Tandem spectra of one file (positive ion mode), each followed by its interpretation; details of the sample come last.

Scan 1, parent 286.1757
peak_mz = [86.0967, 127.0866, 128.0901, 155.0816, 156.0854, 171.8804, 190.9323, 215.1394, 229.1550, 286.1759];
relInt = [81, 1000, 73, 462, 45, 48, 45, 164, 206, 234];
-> Likely formula C13H23N3O4 ([M+H]+, ion C13H24N3O4+). Class: Polypeptides. Estimated probability 0.97. Observed at 5.2 min.
Chance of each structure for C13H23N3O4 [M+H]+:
- Gly-Pro-Leu, CC(C)CC(NC(=O)C1CCCN1C(=O)CN)C(=O)O: 23%
- Gly-Pro-Ile, CCC(C)C(NC(=O)C1CCCN1C(=O)CN)C(=O)O: 19%
- other: 58%
Peak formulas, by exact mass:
- 86.0967 C5H12N+
- 127.0866 C6H11N2O+
- 155.0816 C7H11N2O2+
- 215.1394 C10H19N2O3+ loss of C3H5NO
- 229.1550 C11H21N2O3+ loss of C2H3NO
- 286.1759 C13H24N3O4+ (precursor)

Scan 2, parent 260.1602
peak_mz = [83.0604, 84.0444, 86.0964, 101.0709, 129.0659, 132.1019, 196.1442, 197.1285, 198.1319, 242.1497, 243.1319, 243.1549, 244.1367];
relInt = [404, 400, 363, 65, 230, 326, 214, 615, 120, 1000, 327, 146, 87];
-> Likely formula C11H21N3O4 ([M+H]+, ion C11H22N3O4+). Estimated probability 1.00. Observed at 5.1 min.
Chance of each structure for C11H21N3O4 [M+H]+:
- Gln-Ile, CCC(C)C(NC(=O)C(N)CCC(N)=O)C(=O)O: 10%
- Gln-Leu, CC(C)CC(NC(=O)C(N)CCC(N)=O)C(=O)O: 6%
- other: 84%
Peak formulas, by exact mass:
- 83.0604 C4H7N2+
- 84.0444 C4H6NO+
- 86.0964 C5H12N+
- 101.0709 C4H9N2O+
- 129.0659 C5H9N2O2+
- 132.1019 C6H14NO2+
- 196.1442 C10H18N3O+ loss of CH2O2 + H2O
- 197.1285 C10H17N2O2+ loss of CH5NO2
- 242.1497 C11H20N3O3+ loss of H2O

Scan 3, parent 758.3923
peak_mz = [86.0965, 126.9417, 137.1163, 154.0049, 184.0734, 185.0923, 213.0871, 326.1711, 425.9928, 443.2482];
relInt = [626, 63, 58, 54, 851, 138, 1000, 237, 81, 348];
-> Unknown. Observed at 5.4 min.

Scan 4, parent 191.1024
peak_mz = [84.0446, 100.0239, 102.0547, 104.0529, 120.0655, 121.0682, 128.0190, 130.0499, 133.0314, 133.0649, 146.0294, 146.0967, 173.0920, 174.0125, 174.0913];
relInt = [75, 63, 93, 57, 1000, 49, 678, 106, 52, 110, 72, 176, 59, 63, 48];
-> Likely formula C7H14N2O4 ([M+H]+, ion C7H15N2O4+). Class: Carboxylic acids and derivatives. Estimated probability 0.99. Observed at 5.4 min.
Chance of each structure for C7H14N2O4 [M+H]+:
- alanyl-threonine, CC(N)C(=O)NC(C(=O)O)C(C)O: 42%
- other: 58%
Peak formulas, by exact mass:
- 84.0446 C4H6NO+
- 102.0547 C4H8NO2+ loss of C3H7NO2
- 120.0655 C4H10NO3+ loss of C3H5NO
- 130.0499 C5H8NO3+ loss of C2H7NO
- 173.0920 C7H13N2O3+ loss of H2O

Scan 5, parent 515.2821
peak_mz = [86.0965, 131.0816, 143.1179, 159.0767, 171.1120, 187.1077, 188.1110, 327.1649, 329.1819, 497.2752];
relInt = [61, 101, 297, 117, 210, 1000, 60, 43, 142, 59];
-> Likely formula C22H38N6O8 ([M+H]+, ion C22H39N6O8+). Class: Polypeptides. Estimated probability 0.95. Observed at 5.4 min.
Peak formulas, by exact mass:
- 86.0965 C5H12N+
- 131.0816 C5H11N2O2+
- 143.1179 C7H15N2O+
- 159.0767 C6H11N2O3+
- 171.1120 C8H15N2O2+
- 187.1077 C8H15N2O3+
- 329.1819 C14H25N4O5+

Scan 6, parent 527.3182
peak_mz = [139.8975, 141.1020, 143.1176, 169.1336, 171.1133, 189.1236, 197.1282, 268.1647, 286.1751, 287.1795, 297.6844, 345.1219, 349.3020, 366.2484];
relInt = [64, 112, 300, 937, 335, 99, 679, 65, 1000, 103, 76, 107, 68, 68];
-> Likely formula C24H42N6O7 ([M+H]+, ion C24H43N6O7+). Class: Polypeptides. Estimated probability 0.91. Observed at 5.2 min.
Peak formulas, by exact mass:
- 141.1020 C7H13N2O+
- 143.1176 C7H15N2O+
- 169.1336 C9H17N2O+
- 171.1133 C8H15N2O2+
- 189.1236 C8H17N2O3+
- 197.1282 C10H17N2O2+
- 268.1647 C13H22N3O3+
- 366.2484 C17H36NO7+

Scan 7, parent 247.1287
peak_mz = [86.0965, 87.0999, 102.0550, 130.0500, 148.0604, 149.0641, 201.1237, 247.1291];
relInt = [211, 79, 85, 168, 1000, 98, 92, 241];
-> Likely formula C10H18N2O5 ([M+H]+, ion C10H19N2O5+). Estimated probability 0.99. Observed at 5.3 min.
Peak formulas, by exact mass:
- 86.0965 C5H12N+
- 102.0550 C4H8NO2+
- 130.0500 C5H8NO3+
- 148.0604 C5H10NO4+ loss of C5H9NO
- 201.1237 C9H17N2O3+ loss of CH2O2
- 247.1291 C10H19N2O5+ (precursor)

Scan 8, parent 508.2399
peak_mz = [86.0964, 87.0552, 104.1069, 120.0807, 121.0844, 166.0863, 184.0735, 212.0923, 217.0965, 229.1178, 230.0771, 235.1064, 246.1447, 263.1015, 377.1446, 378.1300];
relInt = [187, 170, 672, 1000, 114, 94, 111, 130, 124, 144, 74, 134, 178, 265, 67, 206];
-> Likely formula C23H33N5O8 ([M+H]+, ion C23H34N5O8+). Class: Polypeptides. Estimated probability 0.96. Observed at 5.2 min.
Chance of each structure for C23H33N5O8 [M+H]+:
- CC(C)CC(NC(=O)C(CC(N)=O)NC(=O)C(CC(=O)O)NC(=O)C(N)Cc1ccccc1)C(=O)O (in silico): 6%
- CCC(C)C(NC(=O)C(CC(N)=O)NC(=O)C(CC(=O)O)NC(=O)C(N)Cc1ccccc1)C(=O)O (in silico): 6%
- other: 88%
Peak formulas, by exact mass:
- 86.0964 C5H12N+
- 87.0552 C3H7N2O+
- 104.1069 C5H14NO+
- 120.0807 C8H10N+
- 166.0863 C9H12NO2+
- 217.0965 C12H13N2O2+
- 229.1178 C10H17N2O4+
- 230.0771 C8H12N3O5+
- 235.1064 C10H13N5O2+•
- 246.1447 C10H20N3O4+
- 263.1015 C11H13N5O3+•
- 377.1446 C17H21N4O6+
- 378.1300 C17H20N3O7+

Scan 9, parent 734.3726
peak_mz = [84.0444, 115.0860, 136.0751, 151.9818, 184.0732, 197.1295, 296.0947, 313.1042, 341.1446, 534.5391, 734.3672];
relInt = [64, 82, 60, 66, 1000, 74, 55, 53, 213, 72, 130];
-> No annotation. Observed at 5.3 min.

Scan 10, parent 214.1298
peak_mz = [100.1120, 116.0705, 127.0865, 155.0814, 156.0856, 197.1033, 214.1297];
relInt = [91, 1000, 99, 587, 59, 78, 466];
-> Likely formula C8H15N5O2 ([M+H]+, ion C8H16N5O2+). Estimated probability 0.98. Observed at 5.1 min.
Chance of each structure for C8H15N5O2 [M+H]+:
- 2-[3-[(2S)-3,6-dioxopiperazin-2-yl]propyl]guanidine, NC(N)=NCCCC1NC(=O)CNC1=O: 45%
- other: 55%
Peak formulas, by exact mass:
- 100.1120 C6H14N+
- 116.0705 C5H10NO2+ loss of C3H6N4
- 127.0865 C6H11N2O+ loss of C2H5N3O
- 155.0814 C7H11N2O2+ loss of CH5N3
- 197.1033 C8H13N4O2+ loss of NH3
- 214.1297 C8H16N5O2+ (precursor)

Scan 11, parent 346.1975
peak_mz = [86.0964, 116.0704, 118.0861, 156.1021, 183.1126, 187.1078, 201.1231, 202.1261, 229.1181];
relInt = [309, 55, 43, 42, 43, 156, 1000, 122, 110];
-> Likely formula C15H27N3O6 ([M+H]+, ion C15H28N3O6+). Estimated probability 0.96. Observed at 5.1 min.
Chance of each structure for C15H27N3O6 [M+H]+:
- Leu-Asp-Val, CC(C)CC(N)C(=O)NC(CC(=O)O)C(=O)NC(C(=O)O)C(C)C: 14%
- Asp-Leu-Val, CC(C)CC(NC(=O)C(N)CC(=O)O)C(=O)NC(C(=O)O)C(C)C: 13%
- Asp-Ile-Val, CCC(C)C(NC(=O)C(N)CC(=O)O)C(=O)NC(C(=O)O)C(C)C: 8%
- Ile-Asp-Val, CCC(C)C(N)C(=O)NC(CC(=O)O)C(=O)NC(C(=O)O)C(C)C: 5%
- other: 60%
Peak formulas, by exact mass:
- 86.0964 C5H12N+
- 116.0704 C5H10NO2+
- 118.0861 C5H12NO2+
- 156.1021 C8H14NO2+
- 183.1126 C9H15N2O2+
- 187.1078 C8H15N2O3+
- 201.1231 C9H17N2O3+
- 229.1181 C10H17N2O4+

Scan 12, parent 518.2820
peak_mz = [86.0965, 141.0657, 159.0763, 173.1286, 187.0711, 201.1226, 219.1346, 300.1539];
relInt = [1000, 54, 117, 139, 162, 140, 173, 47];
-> Likely formula C22H39N5O9 ([M+H]+, ion C22H40N5O9+). Estimated probability 0.99. Observed at 5.3 min.
Peak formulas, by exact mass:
- 86.0965 C5H12N+
- 141.0657 C6H9N2O2+
- 159.0763 C6H11N2O3+
- 173.1286 C8H17N2O2+
- 187.0711 C7H11N2O4+
- 201.1226 C9H17N2O3+
- 219.1346 C9H19N2O4+

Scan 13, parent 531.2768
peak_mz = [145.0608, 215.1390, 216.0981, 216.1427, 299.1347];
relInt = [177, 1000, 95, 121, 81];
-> Likely formula C22H38N6O9 ([M+H]+, ion C22H39N6O9+). Class: Carboxylic acids and derivatives. Estimated probability 0.96. Observed at 5.4 min.
Peak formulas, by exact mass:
- 145.0608 C5H9N2O3+
- 215.1390 C10H19N2O3+
- 216.0981 C8H14N3O4+
- 299.1347 C12H19N4O5+

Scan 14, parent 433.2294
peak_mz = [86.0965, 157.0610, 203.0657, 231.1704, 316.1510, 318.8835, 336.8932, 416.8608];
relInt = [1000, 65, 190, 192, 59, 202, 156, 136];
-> Likely formula C18H32N4O8 ([M+H]+, ion C18H33N4O8+). Estimated probability 0.99. Observed at 5.2 min.
Peak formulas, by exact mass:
- 86.0965 C5H12N+
- 157.0610 C6H9N2O3+
- 203.0657 C7H11N2O5+
- 231.1704 C11H23N2O3+
- 316.1510 C13H22N3O6+

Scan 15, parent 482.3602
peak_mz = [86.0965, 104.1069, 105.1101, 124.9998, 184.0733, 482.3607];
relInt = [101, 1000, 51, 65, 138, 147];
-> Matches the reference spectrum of LPC O-16:0: C24H52NO6P, ion [M+H]+. Compound class: ether lysophosphatidylcholine. Observed at 5.2 min.
Peak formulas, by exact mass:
- 86.0965 C5H12N+
- 104.1069 C5H14NO+
- 124.9998 C2H6O4P+
- 184.0733 C5H15NO4P+
- 482.3607 C24H53NO6P+ (precursor)

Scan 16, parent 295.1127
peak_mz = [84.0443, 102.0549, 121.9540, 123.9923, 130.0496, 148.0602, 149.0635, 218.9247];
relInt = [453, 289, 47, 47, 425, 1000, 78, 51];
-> Ion formula C10H19N2O8+; adduct and structure open. Class: Carboxylic acids and derivatives. Estimated probability 1.00. Observed at 5.4 min.
Peak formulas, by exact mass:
- 84.0443 C4H6NO+
- 102.0549 C4H8NO2+
- 130.0496 C5H8NO3+
- 148.0602 C5H10NO4+

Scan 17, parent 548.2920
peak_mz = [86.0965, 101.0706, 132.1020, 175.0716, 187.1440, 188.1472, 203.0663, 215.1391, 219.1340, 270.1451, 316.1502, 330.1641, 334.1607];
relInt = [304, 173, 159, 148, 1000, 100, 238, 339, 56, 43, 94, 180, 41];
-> Likely formula C23H41N5O10 ([M+H]+, ion C23H42N5O10+). Class: Carboxylic acids and derivatives. Estimated probability 1.00. Observed at 5.1 min.
Peak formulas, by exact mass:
- 86.0965 C5H12N+
- 101.0706 C4H9N2O+
- 132.1020 C6H14NO2+
- 175.0716 C6H11N2O4+
- 187.1440 C9H19N2O2+
- 203.0663 C7H11N2O5+
- 215.1391 C10H19N2O3+
- 219.1340 C9H19N2O4+
- 270.1451 C12H20N3O4+
- 316.1502 C13H22N3O6+
- 334.1607 C13H24N3O7+

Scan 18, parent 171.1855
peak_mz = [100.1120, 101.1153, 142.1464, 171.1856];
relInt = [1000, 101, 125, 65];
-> Likely formula C10H22N2 ([M+H]+, ion C10H23N2+). Estimated probability 0.88. Observed at 5.3 min.
Peak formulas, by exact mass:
- 100.1120 C6H14N+ loss of C4H9N
- 171.1856 C10H23N2+ (precursor)

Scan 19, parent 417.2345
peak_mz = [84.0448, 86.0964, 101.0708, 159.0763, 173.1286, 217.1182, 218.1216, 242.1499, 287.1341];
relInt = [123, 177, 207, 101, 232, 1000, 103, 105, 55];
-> Likely formula C18H32N4O7 ([M+H]+, ion C18H33N4O7+). Estimated probability 0.97. Observed at 5.3 min.
Peak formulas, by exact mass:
- 84.0448 C4H6NO+
- 86.0964 C5H12N+
- 101.0708 C4H9N2O+
- 159.0763 C6H11N2O3+
- 173.1286 C8H17N2O2+
- 217.1182 C9H17N2O4+
- 242.1499 C11H20N3O3+
- 287.1341 C11H19N4O5+

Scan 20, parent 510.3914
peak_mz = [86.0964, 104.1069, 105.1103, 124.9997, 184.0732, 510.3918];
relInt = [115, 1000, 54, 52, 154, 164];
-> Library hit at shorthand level: LPC O-18:0 | C26H56NO6P | [M+H]+. Class: ether lysophosphatidylcholine. Observed at 5.1 min.
Peak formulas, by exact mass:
- 86.0964 C5H12N+
- 104.1069 C5H14NO+
- 124.9997 C2H6O4P+
- 184.0732 C5H15NO4P+
- 510.3918 C26H57NO6P+ (precursor)

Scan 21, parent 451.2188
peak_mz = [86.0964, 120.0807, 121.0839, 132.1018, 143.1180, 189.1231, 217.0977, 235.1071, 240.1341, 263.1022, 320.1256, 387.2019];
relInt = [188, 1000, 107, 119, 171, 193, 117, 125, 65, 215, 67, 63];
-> Likely formula C21H30N4O7 ([M+H]+, ion C21H31N4O7+). Class: Polypeptides. Estimated probability 0.98. Observed at 5.1 min.
Peak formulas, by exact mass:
- 86.0964 C5H12N+
- 120.0807 C8H10N+
- 132.1018 C6H14NO2+
- 143.1180 C7H15N2O+
- 189.1231 C8H17N2O3+
- 217.0977 C12H13N2O2+
- 235.1071 C12H15N2O3+
- 240.1341 C11H18N3O3+
- 263.1022 C13H15N2O4+
- 387.2019 C20H27N4O4+ loss of CH2O2 + H2O

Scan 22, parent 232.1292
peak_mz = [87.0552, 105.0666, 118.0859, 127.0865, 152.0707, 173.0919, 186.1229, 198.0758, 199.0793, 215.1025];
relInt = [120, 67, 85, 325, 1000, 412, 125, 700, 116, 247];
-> Likely formula C9H17N3O4 ([M+H]+, ion C9H18N3O4+). Class: Carboxylic acids and derivatives. Estimated probability 0.98. Observed at 5.2 min.
Chance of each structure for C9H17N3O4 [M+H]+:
- Asn-Val, CC(C)C(NC(=O)C(N)CC(N)=O)C(=O)O: 34%
- other: 66%
Peak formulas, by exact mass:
- 87.0552 C3H7N2O+
- 105.0666 C3H9N2O2+
- 118.0859 C5H12NO2+
- 127.0865 C6H11N2O+
- 152.0707 C8H10NO2+ loss of CH8N2O2
- 173.0919 C7H13N2O3+ loss of C2H5NO
- 186.1229 C8H16N3O2+ loss of CH2O2
- 215.1025 C9H15N2O4+ loss of NH3

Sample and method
Sample origin: Homo sapiens
Mass spectrometer: Q Exactive
Preparation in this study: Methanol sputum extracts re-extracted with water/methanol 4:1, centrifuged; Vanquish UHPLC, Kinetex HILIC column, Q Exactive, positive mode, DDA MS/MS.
Clinical group: cystic fibrosis
Extract: methanol, then water/methanol 4:1
Method: HILIC positive DDA Q Exactive
Material: sputum
Treatment: tobramycin
Study: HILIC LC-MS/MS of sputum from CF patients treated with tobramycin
